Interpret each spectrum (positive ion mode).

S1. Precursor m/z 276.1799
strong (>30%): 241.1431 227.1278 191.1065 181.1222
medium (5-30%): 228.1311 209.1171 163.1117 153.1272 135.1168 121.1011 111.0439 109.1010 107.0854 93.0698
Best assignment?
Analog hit: 4-Oxododecanedioic acid | O=C(O)CCCCCCCC(=O)CCC(=O)O | [M+NH4]+ | delta +14.0157 | +CH2. Formula C13H22O5, [M+NH4]+. The scaffold is a hypothesis. Retention time: 226 s.
Peak assignments: 93.0698 = C7H9+; 107.0854 = C8H11+; 109.1010 = C8H13+; 111.0439 = C6H7O2+; 135.1168 = C10H15+; 153.1272 = C10H17O+; 163.1117 = C11H15O+; 181.1222 = C11H17O2+ loss of C2H9NO3; 191.1065 = C12H15O2+ loss of CH11NO3; 209.1171 = C12H17O3+ loss of CH9NO2; 227.1278 = C12H19O4+ loss of CH7NO; 241.1431 = C13H21O4+ loss of H2O + NH3

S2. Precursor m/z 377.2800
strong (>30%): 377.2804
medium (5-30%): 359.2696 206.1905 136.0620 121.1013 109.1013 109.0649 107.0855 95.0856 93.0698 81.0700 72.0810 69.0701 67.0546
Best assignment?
Ion formula probably C22H37N2O3+. Retention time: 222 s.
Peak assignments: 67.0546 = C5H7+; 69.0701 = C5H9+; 72.0810 = C4H10N+; 81.0700 = C6H9+; 93.0698 = C7H9+; 95.0856 = C7H11+; 107.0855 = C8H11+; 109.0649 = C7H9O+; 109.1013 = C8H13+; 206.1905 = C14H24N+; 359.2696 = C22H35N2O2+ loss of H2O; 377.2804 = C22H37N2O3+ (precursor)

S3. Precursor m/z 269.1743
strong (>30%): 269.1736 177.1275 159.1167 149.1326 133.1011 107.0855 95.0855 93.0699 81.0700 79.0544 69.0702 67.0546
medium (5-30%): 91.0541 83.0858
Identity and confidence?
Formula only (level 4): ion C15H25O4+; adduct uncertain. Retention time: 223 s.
Peak assignments: 67.0546 = C5H7+; 69.0702 = C5H9+; 79.0544 = C6H7+; 81.0700 = C6H9+; 83.0858 = C6H11+; 91.0541 = C7H7+; 93.0699 = C7H9+; 95.0855 = C7H11+; 107.0855 = C8H11+; 149.1326 = C11H17+; 159.1167 = C12H15+; 177.1275 = C12H17O+ loss of C3H8O3; 269.1736 = C15H25O4+ (precursor)

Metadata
Sample origin: Mus musculus
Mass spectrometer: Q Exactive
Study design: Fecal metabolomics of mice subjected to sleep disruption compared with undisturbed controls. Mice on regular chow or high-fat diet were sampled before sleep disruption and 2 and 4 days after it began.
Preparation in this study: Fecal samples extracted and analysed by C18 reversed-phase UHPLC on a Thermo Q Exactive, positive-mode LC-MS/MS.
Sample metadata: strain: C57BL/6N; method: C18 RP UHPLC, Q Exactive, positive mode; medium: regular chow diet; latitude and longitude as deposited: 42.06 N, 87.67 W; treatment: control (no sleep disruption); material: feces; time: before sleep disruption
Data set: ONR MouseStudy
